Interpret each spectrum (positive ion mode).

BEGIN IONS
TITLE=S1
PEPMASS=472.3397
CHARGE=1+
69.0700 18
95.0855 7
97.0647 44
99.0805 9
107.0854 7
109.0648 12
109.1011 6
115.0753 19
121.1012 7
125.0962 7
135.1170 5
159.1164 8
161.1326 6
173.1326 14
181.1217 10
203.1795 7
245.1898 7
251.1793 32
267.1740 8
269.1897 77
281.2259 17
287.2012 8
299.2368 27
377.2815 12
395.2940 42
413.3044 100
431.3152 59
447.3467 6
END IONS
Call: Tentative composition C29H46NO4+. Elutes at 8.2 min.
Annotated peaks: 431.3152 C27H43O4+; 413.3044 C27H41O3+; 395.2940 C27H39O2+; 299.2368 C21H31O+; 287.2012 C19H27O2+; 281.2259 C21H29+; 269.1897 C19H25O+; 267.1740 C19H23O+; 251.1793 C19H23+; 245.1898 C17H25O+; 203.1795 C15H23+; 181.1217 C11H17O2+; 173.1326 C13H17+; 161.1326 C12H17+; 159.1164 C12H15+; 135.1170 C10H15+; 125.0962 C8H13O+; 121.1012 C9H13+; 115.0753 C6H11O2+; 109.1011 C8H13+; 109.0648 C7H9O+; 107.0854 C8H11+; 99.0805 C6H11O+; 97.0647 C6H9O+; 95.0855 C7H11+; 69.0700 C5H9+

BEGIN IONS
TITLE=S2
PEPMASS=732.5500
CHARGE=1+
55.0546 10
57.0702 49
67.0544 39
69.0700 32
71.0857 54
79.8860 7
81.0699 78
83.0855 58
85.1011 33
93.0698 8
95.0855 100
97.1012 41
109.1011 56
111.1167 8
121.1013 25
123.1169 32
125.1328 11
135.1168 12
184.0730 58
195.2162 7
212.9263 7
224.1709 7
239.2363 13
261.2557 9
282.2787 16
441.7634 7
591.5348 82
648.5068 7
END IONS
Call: Composition C40H79NO8P+; not identified further. Elutes at 8.2 min.
Annotated peaks: 591.5348 C38H71O4+; 282.2787 C18H36NO+; 239.2363 C16H31O+; 184.0730 C5H15NO4P+; 135.1168 C10H15+; 125.1328 C9H17+; 123.1169 C9H15+; 121.1013 C9H13+; 111.1167 C8H15+; 109.1011 C8H13+; 97.1012 C7H13+; 95.0855 C7H11+; 93.0698 C7H9+; 85.1011 C6H13+; 83.0855 C6H11+; 81.0699 C6H9+; 71.0857 C5H11+; 69.0700 C5H9+; 67.0544 C5H7+; 57.0702 C4H9+; 55.0546 C4H7+

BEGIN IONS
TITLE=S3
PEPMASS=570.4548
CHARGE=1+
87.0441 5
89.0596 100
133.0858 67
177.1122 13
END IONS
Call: Ion C29H64NO9+, likely [M+NH4]+ of C29H60O9; structure open. Class: Organooxygen compounds. Elutes at 8.3 min.
Annotated peaks: 177.1122 C8H17O4+; 133.0858 C6H13O3+; 89.0596 C4H9O2+; 87.0441 C4H7O2+
Candidates for C29H60O9 [M+NH4]+, with the chance of each: 0.26 CCCCCCCCCCCC(C)OCCOCCOCCOCCOCCOCCOCCOCCO; 0.14 CCCCCCCCCCCCCOCCOCCOCCOCCOCCOCCOCCOCCO; 0.04 CCCCCCCCCCC(CC)OCCOCCOCCOCCOCCOCCOCCOCCO (in silico); 0.03 CCCCCCC(CCCCCC)OCCOCCOCCOCCOCCOCCOCCOCCO (in silico); 0.53 not listed

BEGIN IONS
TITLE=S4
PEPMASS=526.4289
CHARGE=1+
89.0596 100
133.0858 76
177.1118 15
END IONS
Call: Ion C27H60NO8+, likely [M+NH4]+ of C27H56O8; structure open. Class: Organooxygen compounds. Elutes at 8.4 min.
Candidates for C27H56O8 [M+NH4]+, with the chance of each: 0.19 CCCCCCCCCCCCCOCCOCCOCCOCCOCCOCCOCCO; 0.10 CCCCCCCCCCCC(C)OCCOCCOCCOCCOCCOCCOCCO (in silico); 0.71 not listed

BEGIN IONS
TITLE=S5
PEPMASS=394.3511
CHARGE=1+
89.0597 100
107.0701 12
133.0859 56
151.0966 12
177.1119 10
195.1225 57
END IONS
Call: Ion C21H48NO5+, likely [M+NH4]+ of C21H44O5; structure open. Class: Organooxygen compounds. Elutes at 8.4 min.
Annotated peaks: 195.1225 C8H19O5+; 151.0966 C6H15O4+; 107.0701 C4H11O3+
Candidates for C21H44O5 [M+NH4]+, with the chance of each: 0.13 2-[2-[2-(2-tridecoxyethoxy)ethoxy]ethoxy]ethanol, CCCCCCCCCCCCCOCCOCCOCCOCCO; 0.06 2-[2-[2-(2-tridecan-7-yloxyethoxy)ethoxy]ethoxy]ethanol, CCCCCCC(CCCCCC)OCCOCCOCCOCCO; 0.04 CCCCCCCCCCCC(C)OCCOCCOCCOCCO (in silico); 0.77 not listed

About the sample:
Organism listed for the study: Mammalia
MS platform: Q Exactive
Run details: method: LC-MS/MS, Q Exactive, DDA
Study: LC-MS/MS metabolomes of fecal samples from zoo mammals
